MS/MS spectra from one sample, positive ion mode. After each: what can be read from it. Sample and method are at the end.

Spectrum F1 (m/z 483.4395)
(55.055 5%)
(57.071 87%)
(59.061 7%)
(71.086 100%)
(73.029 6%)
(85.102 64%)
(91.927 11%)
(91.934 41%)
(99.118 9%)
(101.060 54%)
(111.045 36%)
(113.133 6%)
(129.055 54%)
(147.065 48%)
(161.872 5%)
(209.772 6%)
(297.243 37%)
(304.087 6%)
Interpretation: C30H59O4+; most likely C30H58O4 as [M+H]+. No structure assigned. Likely class: Fatty Acyls. (p = 0.97). Retention 8.8 min.
Possible structures for C30H58O4 [M+H]+ (probability): bis(10-methylundecyl) hexanedioate, CC(C)CCCCCCCCCOC(=O)CCCCC(=O)OCCCCCCCCCC(C)C, p=24%; didodecyl hexanedioate, CCCCCCCCCCCCOC(=O)CCCCC(=O)OCCCCCCCCCCCC, p=9%; bis(2-ethyldecyl) hexanedioate, CCCCCCCCC(CC)COC(=O)CCCCC(=O)OCC(CC)CCCCCCCC, p=5%; bis(2-butyloctyl) hexanedioate, CCCCCCC(CCCC)COC(=O)CCCCC(=O)OCC(CCCC)CCCCCC, p=4%; none of these, p=58%
Peaks: 55.055: C4H7+; 57.071: C4H9+; 71.086: C5H11+; 73.029: C3H5O2+; 85.102: C6H13+; 99.118: C7H15+; 101.060: C5H9O2+; 111.045: C6H7O2+; 113.133: C8H17+; 129.055: C6H9O3+; 147.065: C6H11O4+; 297.243: C18H33O3+ (loss of C12H26O)

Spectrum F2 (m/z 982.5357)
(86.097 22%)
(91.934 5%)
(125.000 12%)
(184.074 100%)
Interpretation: No confident match or formula. Retention 8.8 min.

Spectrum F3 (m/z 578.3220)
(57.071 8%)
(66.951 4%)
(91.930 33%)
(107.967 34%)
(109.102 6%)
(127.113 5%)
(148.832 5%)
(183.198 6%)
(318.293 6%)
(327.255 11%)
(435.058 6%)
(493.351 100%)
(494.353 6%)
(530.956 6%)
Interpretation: Unassigned. Retention 8.8 min.

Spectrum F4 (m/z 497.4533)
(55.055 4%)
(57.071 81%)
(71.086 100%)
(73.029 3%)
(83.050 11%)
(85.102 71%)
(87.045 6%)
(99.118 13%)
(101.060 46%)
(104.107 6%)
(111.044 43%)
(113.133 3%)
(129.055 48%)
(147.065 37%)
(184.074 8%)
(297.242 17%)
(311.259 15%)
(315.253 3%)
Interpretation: Composition C31H61O4+; not identified further. (p = 0.99). Retention 8.8 min.
Peaks: 57.071: C4H9+; 71.086: C5H11+; 83.050: C5H7O+; 85.102: C6H13+; 87.045: C4H7O2+; 99.118: C7H15+; 101.060: C5H9O2+; 111.044: C6H7O2+; 129.055: C6H9O3+; 147.065: C6H11O4+; 297.242: C18H33O3+; 311.259: C19H35O3+ (loss of C12H26O)

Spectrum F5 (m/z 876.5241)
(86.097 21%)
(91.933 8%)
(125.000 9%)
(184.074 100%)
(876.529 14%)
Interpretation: No annotation. Retention 8.8 min.

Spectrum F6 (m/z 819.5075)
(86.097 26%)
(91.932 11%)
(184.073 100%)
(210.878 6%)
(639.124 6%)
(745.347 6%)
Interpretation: No confident match or formula. Retention 8.8 min.

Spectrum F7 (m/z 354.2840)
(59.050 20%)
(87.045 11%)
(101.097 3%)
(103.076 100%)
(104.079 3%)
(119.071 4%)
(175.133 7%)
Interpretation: C17H40NO6+; most likely C17H36O6 as [M+NH4]+. No structure assigned. Likely class: Organooxygen compounds. (p = 0.95). Retention 8.8 min.
Possible structures for C17H36O6 [M+NH4]+ (probability): CCCCOCCOCCOCOCCOCCOCCCC, p=42%; none of these, p=58%
Peaks: 59.050: C3H7O+; 87.045: C4H7O2+; 103.076: C5H11O2+; 175.133: C9H19O3+ (loss of C8H21NO3)

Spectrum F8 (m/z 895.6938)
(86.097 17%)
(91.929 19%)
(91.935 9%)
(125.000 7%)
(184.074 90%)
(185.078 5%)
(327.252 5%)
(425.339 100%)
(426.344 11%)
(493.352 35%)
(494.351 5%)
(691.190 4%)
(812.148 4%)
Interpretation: Unknown. Retention 8.8 min.

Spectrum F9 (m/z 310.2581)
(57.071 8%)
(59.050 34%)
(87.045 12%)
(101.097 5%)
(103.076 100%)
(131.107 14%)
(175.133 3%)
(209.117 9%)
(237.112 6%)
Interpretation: C15H36NO5+; most likely C15H32O5 as [M+NH4]+. No structure assigned. (p = 0.97). Retention 8.8 min.
Possible structures for C15H32O5 [M+NH4]+ (probability): CCCCOCCOCCOCOCCOCCCC (in silico), p=19%; none of these, p=81%
Peaks: 57.071: C4H9+; 59.050: C3H7O+; 87.045: C4H7O2+; 101.097: C6H13O+; 103.076: C5H11O2+; 131.107: C7H15O2+ (loss of C8H21NO3)

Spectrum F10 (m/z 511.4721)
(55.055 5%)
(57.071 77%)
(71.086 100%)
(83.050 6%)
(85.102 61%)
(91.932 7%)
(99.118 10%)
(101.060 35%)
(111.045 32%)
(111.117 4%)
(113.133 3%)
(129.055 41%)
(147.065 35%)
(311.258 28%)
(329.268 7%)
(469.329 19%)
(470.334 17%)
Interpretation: Composition C32H63O4+; not identified further. Likely class: Fatty Acyls. (p = 0.99). Retention 8.8 min.
Peaks: 55.055: C4H7+; 57.071: C4H9+; 71.086: C5H11+; 83.050: C5H7O+; 85.102: C6H13+; 99.118: C7H15+; 101.060: C5H9O2+; 111.045: C6H7O2+; 129.055: C6H9O3+; 147.065: C6H11O4+; 311.258: C19H35O3+; 329.268: C19H37O4+ (loss of C13H26)

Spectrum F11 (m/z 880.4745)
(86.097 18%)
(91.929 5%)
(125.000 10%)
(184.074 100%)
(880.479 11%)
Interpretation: No confident match or formula. Retention 8.9 min.

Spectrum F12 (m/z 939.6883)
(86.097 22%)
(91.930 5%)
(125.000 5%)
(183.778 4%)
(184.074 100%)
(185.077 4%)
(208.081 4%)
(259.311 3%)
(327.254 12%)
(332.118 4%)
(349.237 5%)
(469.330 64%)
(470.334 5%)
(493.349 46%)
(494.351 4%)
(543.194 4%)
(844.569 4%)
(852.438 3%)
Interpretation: Not annotated. Retention 8.9 min.

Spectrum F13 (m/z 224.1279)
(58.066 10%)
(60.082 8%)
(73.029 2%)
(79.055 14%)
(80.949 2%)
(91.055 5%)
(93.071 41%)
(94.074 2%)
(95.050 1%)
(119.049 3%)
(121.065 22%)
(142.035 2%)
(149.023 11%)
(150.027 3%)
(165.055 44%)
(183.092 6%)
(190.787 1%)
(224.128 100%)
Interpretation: Composition C12H18NO3+; not identified further. (p = 1.00). Retention 8.9 min.
Possible structures for C12H18NO3 [M]+ (probability): tyrosine betaine, C[N+](C)(C)C(Cc1ccc(O)cc1)C(=O)O, p=10%; C[N+](C)(C)CC(OC(=O)O)c1ccccc1 (in silico), p=5%; none of these, p=85%
Peaks: 58.066: C3H8N+ (loss of C9H10O3); 60.082: C3H10N+ (loss of C9H8O3); 79.055: C6H7+ (loss of C6H11NO3); 91.055: C7H7+ (loss of C5H11NO3); 93.071: C7H9+ (loss of C5H9NO3); 119.049: C8H7O+ (loss of C4H11NO2); 121.065: C8H9O+ (loss of C4H9NO2); 165.055: C9H9O3+ (loss of C3H9N); 224.128: C12H18NO3+ (precursor)

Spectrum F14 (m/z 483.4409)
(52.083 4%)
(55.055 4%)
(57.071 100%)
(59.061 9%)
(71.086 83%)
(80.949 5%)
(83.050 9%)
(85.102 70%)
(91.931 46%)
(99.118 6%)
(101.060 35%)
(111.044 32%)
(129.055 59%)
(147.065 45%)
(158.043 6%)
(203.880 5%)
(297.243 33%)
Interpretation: C30H59O4+; most likely C30H58O4 as [M+H]+. No structure assigned. (p = 0.98). Retention 8.9 min.
Possible structures for C30H58O4 [M+H]+ (probability): bis(10-methylundecyl) hexanedioate, CC(C)CCCCCCCCCOC(=O)CCCCC(=O)OCCCCCCCCCC(C)C, p=24%; didodecyl hexanedioate, CCCCCCCCCCCCOC(=O)CCCCC(=O)OCCCCCCCCCCCC, p=9%; bis(2-ethyldecyl) hexanedioate, CCCCCCCCC(CC)COC(=O)CCCCC(=O)OCC(CC)CCCCCCCC, p=5%; bis(2-butyloctyl) hexanedioate, CCCCCCC(CCCC)COC(=O)CCCCC(=O)OCC(CCCC)CCCCCC, p=4%; none of these, p=58%
Peaks: 55.055: C4H7+; 57.071: C4H9+; 71.086: C5H11+; 83.050: C5H7O+; 85.102: C6H13+; 99.118: C7H15+; 101.060: C5H9O2+; 111.044: C6H7O2+; 129.055: C6H9O3+; 147.065: C6H11O4+; 297.243: C18H33O3+ (loss of C12H26O)

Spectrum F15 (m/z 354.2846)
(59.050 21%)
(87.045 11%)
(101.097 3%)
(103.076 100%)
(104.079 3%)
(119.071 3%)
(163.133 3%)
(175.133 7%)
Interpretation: C17H40NO6+; most likely C17H36O6 as [M+NH4]+. No structure assigned. (p = 0.95). Retention 8.9 min.
Possible structures for C17H36O6 [M+NH4]+ (probability): CCCCOCCOCCOCOCCOCCOCCCC, p=42%; none of these, p=58%
Peaks: 59.050: C3H7O+; 87.045: C4H7O2+; 103.076: C5H11O2+; 175.133: C9H19O3+ (loss of C8H21NO3)

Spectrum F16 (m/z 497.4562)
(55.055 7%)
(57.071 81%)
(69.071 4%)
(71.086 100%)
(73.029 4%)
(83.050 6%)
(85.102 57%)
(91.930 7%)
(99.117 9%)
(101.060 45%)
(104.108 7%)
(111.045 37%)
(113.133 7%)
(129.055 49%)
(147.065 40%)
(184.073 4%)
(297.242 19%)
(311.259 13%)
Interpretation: Composition C31H61O4+; not identified further. Likely class: Fatty Acyls. (p = 0.99). Retention 8.9 min.
Peaks: 55.055: C4H7+; 57.071: C4H9+; 71.086: C5H11+; 83.050: C5H7O+; 85.102: C6H13+; 99.117: C7H15+; 101.060: C5H9O2+; 111.045: C6H7O2+; 113.133: C8H17+; 129.055: C6H9O3+; 147.065: C6H11O4+; 297.242: C18H33O3+; 311.259: C19H35O3+ (loss of C12H26O)

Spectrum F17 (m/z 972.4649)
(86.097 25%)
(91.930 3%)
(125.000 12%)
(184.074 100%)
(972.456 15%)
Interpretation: No confident match or formula. Retention 9.0 min.

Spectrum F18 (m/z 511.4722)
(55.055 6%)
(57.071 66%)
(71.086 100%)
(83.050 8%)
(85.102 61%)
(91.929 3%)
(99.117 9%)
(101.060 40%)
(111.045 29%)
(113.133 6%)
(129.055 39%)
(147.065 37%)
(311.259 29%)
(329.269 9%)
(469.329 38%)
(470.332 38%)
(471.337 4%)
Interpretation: Composition C32H63O4+; not identified further. Likely class: Fatty Acyls. (p = 0.99). Retention 9.0 min.
Peaks: 55.055: C4H7+; 57.071: C4H9+; 71.086: C5H11+; 83.050: C5H7O+; 85.102: C6H13+; 99.117: C7H15+; 101.060: C5H9O2+; 111.045: C6H7O2+; 113.133: C8H17+; 129.055: C6H9O3+; 147.065: C6H11O4+; 311.259: C19H35O3+; 329.269: C19H37O4+ (loss of C13H26)

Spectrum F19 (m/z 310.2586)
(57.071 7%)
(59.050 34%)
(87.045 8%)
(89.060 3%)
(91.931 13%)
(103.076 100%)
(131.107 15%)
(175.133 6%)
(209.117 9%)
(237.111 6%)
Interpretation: C15H36NO5+; most likely C15H32O5 as [M+NH4]+. No structure assigned. (p = 0.97). Retention 9.0 min.
Possible structures for C15H32O5 [M+NH4]+ (probability): CCCCOCCOCCOCOCCOCCCC (in silico), p=19%; none of these, p=81%
Peaks: 57.071: C4H9+; 59.050: C3H7O+; 87.045: C4H7O2+; 103.076: C5H11O2+; 131.107: C7H15O2+ (loss of C8H21NO3)

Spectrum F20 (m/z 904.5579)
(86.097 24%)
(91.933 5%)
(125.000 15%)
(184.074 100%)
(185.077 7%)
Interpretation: No confident match or formula. Retention 9.0 min.

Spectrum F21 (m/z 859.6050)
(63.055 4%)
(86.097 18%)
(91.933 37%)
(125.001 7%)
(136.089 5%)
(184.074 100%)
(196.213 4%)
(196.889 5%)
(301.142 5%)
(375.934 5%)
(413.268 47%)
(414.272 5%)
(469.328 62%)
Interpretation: Not annotated. Retention 9.0 min.

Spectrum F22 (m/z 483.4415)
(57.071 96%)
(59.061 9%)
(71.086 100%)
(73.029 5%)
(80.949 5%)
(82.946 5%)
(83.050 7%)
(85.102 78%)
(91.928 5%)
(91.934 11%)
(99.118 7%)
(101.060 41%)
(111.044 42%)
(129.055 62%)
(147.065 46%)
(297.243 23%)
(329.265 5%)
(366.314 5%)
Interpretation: C30H59O4+; most likely C30H58O4 as [M+H]+. No structure assigned. Likely class: Fatty Acyls. (p = 0.98). Retention 9.1 min.
Possible structures for C30H58O4 [M+H]+ (probability): bis(10-methylundecyl) hexanedioate, CC(C)CCCCCCCCCOC(=O)CCCCC(=O)OCCCCCCCCCC(C)C, p=24%; didodecyl hexanedioate, CCCCCCCCCCCCOC(=O)CCCCC(=O)OCCCCCCCCCCCC, p=9%; bis(2-ethyldecyl) hexanedioate, CCCCCCCCC(CC)COC(=O)CCCCC(=O)OCC(CC)CCCCCCCC, p=5%; bis(2-butyloctyl) hexanedioate, CCCCCCC(CCCC)COC(=O)CCCCC(=O)OCC(CCCC)CCCCCC, p=4%; none of these, p=58%
Peaks: 57.071: C4H9+; 71.086: C5H11+; 73.029: C3H5O2+; 83.050: C5H7O+; 85.102: C6H13+; 99.118: C7H15+; 101.060: C5H9O2+; 111.044: C6H7O2+; 129.055: C6H9O3+; 147.065: C6H11O4+; 297.243: C18H33O3+ (loss of C12H26O)

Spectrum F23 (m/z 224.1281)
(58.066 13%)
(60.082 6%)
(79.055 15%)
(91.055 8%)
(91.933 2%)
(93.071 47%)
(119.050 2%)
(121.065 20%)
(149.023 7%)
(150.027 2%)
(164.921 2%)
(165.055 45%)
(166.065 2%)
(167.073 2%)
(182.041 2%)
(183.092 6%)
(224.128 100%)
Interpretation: Composition C12H18NO3+; not identified further. (p = 1.00). Retention 9.1 min.
Possible structures for C12H18NO3 [M]+ (probability): tyrosine betaine, C[N+](C)(C)C(Cc1ccc(O)cc1)C(=O)O, p=10%; C[N+](C)(C)CC(OC(=O)O)c1ccccc1 (in silico), p=5%; none of these, p=85%
Peaks: 58.066: C3H8N+ (loss of C9H10O3); 60.082: C3H10N+ (loss of C9H8O3); 79.055: C6H7+ (loss of C6H11NO3); 91.055: C7H7+ (loss of C5H11NO3); 93.071: C7H9+ (loss of C5H9NO3); 119.050: C8H7O+ (loss of C4H11NO2); 121.065: C8H9O+ (loss of C4H9NO2); 165.055: C9H9O3+ (loss of C3H9N); 224.128: C12H18NO3+ (precursor)

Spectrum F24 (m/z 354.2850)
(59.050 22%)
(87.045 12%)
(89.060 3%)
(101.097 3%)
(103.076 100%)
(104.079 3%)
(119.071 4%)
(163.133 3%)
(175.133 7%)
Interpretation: C17H40NO6+; most likely C17H36O6 as [M+NH4]+. No structure assigned. (p = 0.95). Retention 9.1 min.
Possible structures for C17H36O6 [M+NH4]+ (probability): CCCCOCCOCCOCOCCOCCOCCCC, p=42%; none of these, p=58%
Peaks: 59.050: C3H7O+; 87.045: C4H7O2+; 103.076: C5H11O2+; 175.133: C9H19O3+ (loss of C8H21NO3)

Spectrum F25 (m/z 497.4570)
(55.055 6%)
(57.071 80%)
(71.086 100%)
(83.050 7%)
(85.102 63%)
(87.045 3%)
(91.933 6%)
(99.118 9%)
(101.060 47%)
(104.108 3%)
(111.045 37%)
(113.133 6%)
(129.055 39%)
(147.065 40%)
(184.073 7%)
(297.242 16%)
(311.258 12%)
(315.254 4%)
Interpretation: Composition C31H61O4+; not identified further. (p = 0.99). Retention 9.1 min.
Peaks: 55.055: C4H7+; 57.071: C4H9+; 71.086: C5H11+; 83.050: C5H7O+; 85.102: C6H13+; 99.118: C7H15+; 101.060: C5H9O2+; 111.045: C6H7O2+; 113.133: C8H17+; 129.055: C6H9O3+; 147.065: C6H11O4+; 297.242: C18H33O3+; 311.258: C19H35O3+ (loss of C12H26O)

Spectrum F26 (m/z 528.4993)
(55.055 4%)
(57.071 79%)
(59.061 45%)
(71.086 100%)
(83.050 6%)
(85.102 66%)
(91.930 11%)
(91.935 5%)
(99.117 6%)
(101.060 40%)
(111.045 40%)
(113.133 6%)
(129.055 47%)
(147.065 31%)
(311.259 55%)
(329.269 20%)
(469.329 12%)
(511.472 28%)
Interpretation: C32H66NO4+; most likely C32H62O4 as [M+NH4]+. No structure assigned. (p = 0.99). Retention 9.1 min.
Possible structures for C32H62O4 [M+NH4]+ (probability): bis(11-methyldodecyl) hexanedioate, CC(C)CCCCCCCCCCOC(=O)CCCCC(=O)OCCCCCCCCCCC(C)C, p=23%; ditridecyl hexanedioate, CCCCCCCCCCCCCOC(=O)CCCCC(=O)OCCCCCCCCCCCCC, p=6%; bis(3-butylnonyl) hexanedioate, CCCCCCC(CCCC)CCOC(=O)CCCCC(=O)OCCC(CCCC)CCCCCC, p=5%; none of these, p=66%
Peaks: 57.071: C4H9+; 71.086: C5H11+; 83.050: C5H7O+; 85.102: C6H13+; 99.117: C7H15+; 101.060: C5H9O2+; 111.045: C6H7O2+; 113.133: C8H17+; 129.055: C6H9O3+; 147.065: C6H11O4+; 329.269: C19H37O4+ (loss of C13H29N); 511.472: C32H63O4+ (loss of NH3)

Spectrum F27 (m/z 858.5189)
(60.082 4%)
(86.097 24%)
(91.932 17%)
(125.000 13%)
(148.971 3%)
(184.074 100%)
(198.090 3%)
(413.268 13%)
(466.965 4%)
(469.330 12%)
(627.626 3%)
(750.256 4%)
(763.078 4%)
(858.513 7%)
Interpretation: Unknown. Retention 9.1 min.

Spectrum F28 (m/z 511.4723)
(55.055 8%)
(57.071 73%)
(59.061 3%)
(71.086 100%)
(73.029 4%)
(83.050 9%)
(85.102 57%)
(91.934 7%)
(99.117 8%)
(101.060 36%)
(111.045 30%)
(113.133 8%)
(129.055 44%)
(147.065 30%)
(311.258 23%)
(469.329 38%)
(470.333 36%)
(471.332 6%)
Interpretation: Composition C32H63O4+; not identified further. (p = 0.99). Retention 9.1 min.
Peaks: 55.055: C4H7+; 57.071: C4H9+; 71.086: C5H11+; 83.050: C5H7O+; 85.102: C6H13+; 99.117: C7H15+; 101.060: C5H9O2+; 111.045: C6H7O2+; 113.133: C8H17+; 129.055: C6H9O3+; 147.065: C6H11O4+; 311.258: C19H35O3+

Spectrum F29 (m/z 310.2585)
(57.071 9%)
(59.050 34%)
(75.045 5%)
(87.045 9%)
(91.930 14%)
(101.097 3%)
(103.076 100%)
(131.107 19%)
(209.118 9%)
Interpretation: C15H36NO5+; most likely C15H32O5 as [M+NH4]+. No structure assigned. Likely class: Organooxygen compounds. (p = 0.97). Retention 9.1 min.
Possible structures for C15H32O5 [M+NH4]+ (probability): CCCCOCCOCCOCOCCOCCCC (in silico), p=19%; none of these, p=81%
Peaks: 57.071: C4H9+; 59.050: C3H7O+; 75.045: C3H7O2+; 87.045: C4H7O2+; 103.076: C5H11O2+; 131.107: C7H15O2+ (loss of C8H21NO3)

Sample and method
Sample origin: Homo sapiens
Acquired on: Q-Exactive
Preparation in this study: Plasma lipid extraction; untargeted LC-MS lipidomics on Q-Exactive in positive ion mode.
Material: plasma
Method: positive mode LC-MS, Q-Exactive
Clinical group: early-stage lung cancer
Project: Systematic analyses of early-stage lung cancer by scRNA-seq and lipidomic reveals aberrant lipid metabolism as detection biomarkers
